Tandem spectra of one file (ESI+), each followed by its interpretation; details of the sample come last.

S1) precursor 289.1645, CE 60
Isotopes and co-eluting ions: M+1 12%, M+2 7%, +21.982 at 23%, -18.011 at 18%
m=67.0543 i=478 "C5H7+"; m=79.0543 i=527 "C6H7+"; m=81.0700 i=827 "C6H9+"; m=91.0543 i=679 "C7H7+"; m=93.0700 i=1000 "C7H9+"; m=95.0493 i=544 "C6H7O+"; m=95.0857 i=547 "C7H11+"; m=97.0648 i=480 "C6H9O+"; m=105.0701 i=735 "C8H9+"; m=107.0857 i=388 "C8H11+"; m=111.0805 i=345 "C7H11O+"; m=119.0860 i=353 "C9H11+"; m=121.0651 i=775 "C8H9O+"; m=147.1168 i=492 "C11H15+"; m=175.1117 i=320 "C12H15O+"; m=193.1224 i=447 "C12H17O2+"; m=217.1226 i=734 "C14H17O2+"; m=235.1334 i=330 "C14H19O3+"
What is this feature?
Likely formula C14H24O6 ([M+H]+, ion C14H25O6+). RT = 6.0 min.
Chance of each structure for C14H24O6 [M+H]+: 3,10-dihydroxy-4,9-dimethyldodec-6-enedioic acid, CC(CC=CCC(C)C(O)CC(=O)O)C(O)CC(=O)O (0.38); something else (0.62)

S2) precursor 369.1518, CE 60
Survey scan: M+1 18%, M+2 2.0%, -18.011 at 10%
m=123.0416 i=16; m=181.0840 i=14; m=185.0423 i=402 "C6H10NaO5+"; m=189.0886 i=53 "C10H14NaO2+"; m=207.0994 i=1000 "C10H16NaO3+"; m=209.0788 i=57 "C9H14NaO4+"; m=369.1516 i=130 "precursor"
Annotation?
Likely formula C16H26O8 ([M+Na]+, ion C16H26NaO8+). RT = 5.2 min

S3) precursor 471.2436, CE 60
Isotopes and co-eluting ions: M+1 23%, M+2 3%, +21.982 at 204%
m=55.0181 i=13 "C3H3O+"; m=55.0545 i=90 "C4H7+"; m=57.0337 i=39 "C3H5O+"; m=57.0701 i=13 "C4H9+"; m=61.0285 i=53 "C2H5O2+"; m=69.0335 i=130 "C4H5O+"; m=69.0700 i=1000 "C5H9+"; m=73.0285 i=23 "C3H5O2+"; m=81.0335 i=43 "C5H5O+"; m=83.0856 i=15 "C6H11+"; m=85.0285 i=469 "C4H5O2+"; m=97.0285 i=110 "C5H5O2+"; m=99.0440 i=15 "C5H7O2+"; m=109.0285 i=30 "C6H5O2+"; m=111.1170 i=351 "C8H15+"; m=127.0391 i=61 "C6H7O3+"; m=129.1275 i=216 "C8H17O+"; m=145.0497 i=66
Annotation?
Level 2: C20H38O12 | [M+H]+ | CC(C)CCC(O)CCOC1OC(CO)C(O)C(O)C1OC1OC(CO)C(O)C(O)C1O Stereochemistry is not determined. RT = 5.7 min

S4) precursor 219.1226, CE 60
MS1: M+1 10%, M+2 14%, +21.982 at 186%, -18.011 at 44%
m=57.0700 i=43 "C4H9+"; m=67.0543 i=244 "C5H7+"; m=71.0493 i=60 "C4H7O+"; m=79.0543 i=335 "C6H7+"; m=81.0699 i=1000 "C6H9+"; m=85.0648 i=744 "C5H9O+"; m=91.0542 i=101 "C7H7+"; m=93.0700 i=114 "C7H9+"; m=95.0491 i=116 "C6H7O+"; m=109.0649 i=608 "C7H9O+"; m=113.0598 i=82 "C6H9O2+"; m=113.0961 i=77 "C7H13O+"; m=127.0755 i=605 "C7H11O2+"; m=137.0598 i=406 "C8H9O2+"; m=155.0706 i=188 "C8H11O3+"; m=155.1068 i=220 "C9H15O2+"; m=173.0819 i=140 "C8H13O4+"; m=183.1022 i=46 "C10H15O3+"
Which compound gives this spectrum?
Likely formula C10H18O5 ([M+H]+, ion C10H19O5+). RT = 5.8 min

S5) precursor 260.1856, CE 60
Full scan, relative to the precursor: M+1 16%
m=55.9345 i=340; m=58.0652 i=747 "C3H8N+"; m=97.0284 i=814 "C5H5O2+"; m=97.0648 i=907 "C6H9O+"; m=119.0864 i=351 "C9H11+"; m=123.0808 i=1000 "C8H11O+"; m=146.9750 i=324
What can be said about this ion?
The ion is C13H26NO4+. RT = 5.5 min

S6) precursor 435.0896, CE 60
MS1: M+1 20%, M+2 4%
m=79.0544 i=25; m=89.0386 i=250 "C7H5+"; m=95.0492 i=19; m=107.0492 i=24; m=117.0335 i=127 "C8H5O+"; m=125.0210 i=60 "C4H6NaO3+"; m=135.0442 i=169 "C8H7O2+"; m=145.0285 i=75 "C9H5O2+"; m=163.0390 i=309 "C9H7O3+"; m=165.0530 i=16; m=185.0215 i=32; m=193.0478 i=22; m=211.0580 i=45 "C8H12NaO5+"; m=227.0523 i=21; m=245.0424 i=127 "C11H10NaO5+"; m=251.0554 i=44 "C12H11O6+"; m=273.0593 i=1000 "C9H14NaO8+"; m=435.0903 i=30 "precursor"
Which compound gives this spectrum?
Likely formula C18H20O11 ([M+Na]+, ion C18H20NaO11+). RT = 5.3 min

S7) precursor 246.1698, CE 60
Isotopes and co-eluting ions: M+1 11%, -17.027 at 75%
m=67.0542 i=204 "C5H7+"; m=79.0541 i=243 "C6H7+"; m=81.0700 i=421 "C6H9+"; m=83.0856 i=202 "C6H11+"; m=85.0649 i=292 "C5H9O+"; m=91.0543 i=282 "C7H7+"; m=105.0702 i=117 "C8H9+"; m=107.0857 i=744 "C8H11+"; m=109.0649 i=480 "C7H9O+"; m=123.1169 i=558 "C9H15+"; m=125.0961 i=179 "C8H13O+"; m=135.0806 i=1000 "C9H11O+"; m=147.1177 i=125 "C11H15+"; m=165.1274 i=229 "C11H17O+"; m=175.1114 i=202 "C12H15O+"; m=183.1381 i=227 "C11H19O2+"; m=193.1226 i=728 "C12H17O2+"; m=211.1342 i=145
Annotation?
The ion is C12H24NO4+. RT = 5.5 min

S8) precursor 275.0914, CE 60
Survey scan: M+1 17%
m=77.0386 i=17 "C6H5+ phenyl"; m=79.0543 i=40 "C6H7+"; m=95.0492 i=80; m=105.0449 i=56; m=107.0493 i=1000 "C7H7O+ hydroxybenzyl"; m=151.0390 i=11 "C8H7O3+"; m=169.0498 i=53 "C8H9O4+"
Which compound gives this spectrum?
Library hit: phloretin; C15H14O5; [M+H]+; O=C(CCc1ccc(O)cc1)c1c(O)cc(O)cc1O. No standard was run, so an isomer is possible. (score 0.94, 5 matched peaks). RT = 5.9 min

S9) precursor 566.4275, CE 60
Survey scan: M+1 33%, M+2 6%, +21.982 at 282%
m=55.0544 i=23; m=69.0699 i=275 "C5H9+"; m=79.0542 i=177 "C6H7+"; m=96.0808 i=435 "C6H10N+"; m=97.0648 i=36; m=113.1074 i=165 "C6H13N2+"; m=114.0914 i=1000 "C6H12NO+"; m=209.1650 i=202 "C12H21N2O+"; m=226.1914 i=38; m=227.1753 i=35; m=228.1595 i=58 "C12H22NO3+"; m=322.2492 i=105 "C18H32N3O2+"; m=339.2758 i=28; m=341.2436 i=29; m=435.3333 i=123 "C24H43N4O3+"; m=453.3437 i=38; m=548.4174 i=286 "C30H54N5O4+"; m=566.4279 i=326 "precursor"
Annotation?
Best ion formula, uncertain: C30H56N5O5+. RT = 5.9 min

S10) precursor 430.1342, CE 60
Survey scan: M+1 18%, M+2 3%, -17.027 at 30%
m=63.0230 i=32; m=79.0543 i=55 "C6H7+"; m=89.0386 i=538 "C7H5+"; m=95.0491 i=36; m=105.0447 i=24; m=107.0493 i=54 "C7H7O+"; m=109.0286 i=12; m=117.0336 i=268 "C8H5O+"; m=127.0392 i=14; m=135.0442 i=394 "C8H7O2+"; m=145.0286 i=174 "C9H5O2+"; m=163.0391 i=1000 "C9H7O3+"; m=251.0553 i=288 "C12H11O6+"
Identity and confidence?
Likely formula C18H20O11 ([M+NH4]+, ion C18H24NO11+). RT = 5.3 min

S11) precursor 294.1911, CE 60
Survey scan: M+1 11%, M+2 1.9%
m=55.9343 i=162; m=57.0342 i=188 "C3H5O+"; m=58.0650 i=163; m=59.0493 i=290 "C3H7O+"; m=71.0492 i=188 "C4H7O+"; m=73.0646 i=225 "C4H9O+"; m=79.0544 i=274 "C6H7+"; m=82.8888 i=166; m=84.9598 i=230; m=85.0284 i=242 "C4H5O2+"; m=87.9365 i=182; m=91.0543 i=339 "C7H7+"; m=101.0601 i=439 "C5H9O2+"; m=107.0491 i=1000 "C7H7O+"; m=111.0476 i=179; m=123.0804 i=309 "C8H11O+"; m=188.1647 i=484 "C10H22NO2+"
What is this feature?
The ion is best explained as C13H28NO6+. RT = 5.2 min

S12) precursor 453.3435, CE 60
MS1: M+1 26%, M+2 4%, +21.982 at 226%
m=55.0544 i=24; m=67.0543 i=24; m=68.0495 i=18; m=69.0699 i=318 "C5H9+"; m=79.0542 i=191 "C6H7+"; m=96.0808 i=486 "C6H10N+"; m=97.0648 i=39; m=113.1074 i=191 "C6H13N2+"; m=114.0915 i=1000 "C6H12NO+"; m=209.1650 i=201 "C12H21N2O+"; m=226.1913 i=46 "C12H24N3O+"; m=227.1753 i=44 "C12H23N2O2+"; m=228.1597 i=57 "C12H22NO3+"; m=322.2493 i=202 "C18H32N3O2+"; m=339.2756 i=21; m=340.2598 i=37; m=435.3334 i=433 "C24H43N4O3+"; m=453.3437 i=361 "precursor"
Best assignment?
The ion is C24H45N4O4+. RT = 5.4 min

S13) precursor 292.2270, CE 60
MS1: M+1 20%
m=58.0653 i=183 "C3H8N+"; m=65.0386 i=55 "C5H5+"; m=69.0700 i=17; m=91.0544 i=1000 "C7H7+"; m=114.0916 i=50 "C6H12NO+"; m=200.1648 i=129 "C11H22NO2+"; m=292.2277 i=354 "precursor"
Best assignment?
Likely formula C18H30NO2 ([M]+, ion C18H30NO2+). RT = 5.7 min.
Chance of each structure for C18H30NO2 [M]+: C[N+](C)(CCCCCCCCC(=O)O)Cc1ccccc1 (in silico) (0.13); something else (0.87)

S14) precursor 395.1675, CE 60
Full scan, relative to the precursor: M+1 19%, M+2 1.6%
m=69.0698 i=8 "C5H9+"; m=209.1150 i=21 "C10H18NaO3+"; m=233.1153 i=12 "C12H18NaO3+"; m=380.1223 i=5; m=395.1680 i=1000 "precursor"
Best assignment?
The ion is C18H28NaO8+. RT = 5.6 min

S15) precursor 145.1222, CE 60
m=53.0389 i=105 "C4H5+"; m=55.0181 i=292 "C3H3O+"; m=57.0337 i=258 "C3H5O+"; m=61.0285 i=105 "C2H5O2+"; m=62.9291 i=257; m=67.0543 i=981 "C5H7+"; m=69.0336 i=925 "C4H5O+"; m=71.0492 i=1000 "C4H7O+"; m=71.0856 i=133 "C5H11+"; m=81.0336 i=237; m=81.0699 i=156 "C6H9+"; m=83.0128 i=104; m=85.0285 i=995; m=97.0286 i=267; m=99.0442 i=977; m=109.1013 i=313 "C8H13+"; m=121.9664 i=252; m=127.0391 i=324
Identity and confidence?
Likely formula C8H16O2 ([M+H]+, ion C8H17O2+). RT = 5.8 min

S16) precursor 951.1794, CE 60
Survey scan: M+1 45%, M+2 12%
m=185.0423 i=189 "C6H10NaO5+"; m=324.0246 i=39; m=325.0323 i=140 "C15H10NaO7+"; m=361.0414 i=13; m=487.0854 i=1000 "C21H20NaO12+"; m=487.2130 i=49 "C30H31O6+"
Which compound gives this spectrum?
The ion is C42H40NaO24+. RT = 5.5 min

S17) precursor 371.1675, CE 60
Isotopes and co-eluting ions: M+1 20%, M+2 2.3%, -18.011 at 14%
m=56.9651 i=28; m=91.0577 i=149; m=147.0658 i=23; m=185.0420 i=279 "C6H10NaO5+"; m=191.1053 i=93 "C10H16NaO2+"; m=209.1151 i=1000 "C10H18NaO3+"; m=268.9804 i=46; m=274.3065 i=22; m=280.7824 i=26; m=285.0093 i=56; m=371.1676 i=326 "precursor"
Best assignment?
Likely formula C16H28O8 ([M+Na]+, ion C16H28NaO8+). RT = 5.8 min

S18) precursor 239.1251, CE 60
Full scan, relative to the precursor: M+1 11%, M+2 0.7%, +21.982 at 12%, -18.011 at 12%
m=67.0543 i=91 "C5H7+"; m=80.0233 i=64; m=85.0285 i=267 "C4H5O2+"; m=91.0545 i=96 "C7H7+"; m=93.0702 i=79 "C7H9+"; m=95.0492 i=65 "C6H7O+"; m=95.0856 i=81 "C7H11+"; m=97.0650 i=195 "C6H9O+"; m=105.0702 i=72 "C8H9+"; m=119.0859 i=64 "C9H11+"; m=121.0648 i=72 "C8H9O+"; m=123.0436 i=84 "C7H7O2+"; m=123.0806 i=161 "C8H11O+"; m=125.0210 i=145 "C4H6NaO3+"; m=139.0756 i=76 "C8H11O2+"; m=165.0889 i=1000 "C8H14NaO2+"; m=181.0856 i=145; m=239.1258 i=363 "precursor"
What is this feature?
The ion is C11H20NaO4+. This ion alone may not settle the call. RT = 5.8 min

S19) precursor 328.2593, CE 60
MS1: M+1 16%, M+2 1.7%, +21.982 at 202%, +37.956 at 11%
m=57.0701 i=17; m=69.0699 i=74 "C5H9+"; m=71.0856 i=12; m=72.0808 i=19; m=79.0543 i=69 "C6H7+"; m=96.0809 i=52 "C6H10N+"; m=97.0650 i=20; m=113.1074 i=14; m=114.0916 i=1000 "C6H12NO+"; m=131.1180 i=45 "C6H15N2O+"; m=197.1653 i=17; m=226.1916 i=12; m=227.1757 i=61 "C12H23N2O2+"; m=228.1596 i=18; m=244.2022 i=42 "C12H26N3O2+"; m=328.2599 i=18 "precursor"
Which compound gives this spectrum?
Likely formula C17H33N3O3 ([M+H]+, ion C17H34N3O3+). RT = 5.8 min.
Chance of each structure for C17H33N3O3 [M+H]+: CCCCC(=O)NCCCCCC(=O)NCCCCCC(N)=O (in silico) (0.15); something else (0.85)

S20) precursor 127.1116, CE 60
m=55.0181 i=59 "C3H3O+"; m=55.0545 i=152 "C4H7+"; m=57.0337 i=74 "C3H5O+"; m=59.0493 i=134 "C3H7O+"; m=62.9291 i=237; m=67.0543 i=1000 "C5H7+"; m=69.0336 i=560 "C4H5O+"; m=69.0699 i=126 "C5H9+"; m=71.0492 i=223 "C4H7O+"; m=81.0336 i=403; m=81.0699 i=196 "C6H9+"; m=83.0855 i=120 "C6H11+"; m=85.0649 i=128 "C5H9O+"; m=97.0285 i=80; m=99.0442 i=66; m=109.0285 i=383; m=109.1013 i=428 "C8H13+"; m=127.1119 i=112 "precursor"
Annotation?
The ion is C8H15O+. RT = 5.7 min

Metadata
Mass spectrometer: Thermo Q Exactive Orbitrap
Sample metadata: method: positive mode, data-dependent top5 MS2; run type: pooled QC; material: Plant; chromatography: Reversed phase; ACQUITY UPLC BEH C18 (100 x 2.1mm,1.7um)
Project: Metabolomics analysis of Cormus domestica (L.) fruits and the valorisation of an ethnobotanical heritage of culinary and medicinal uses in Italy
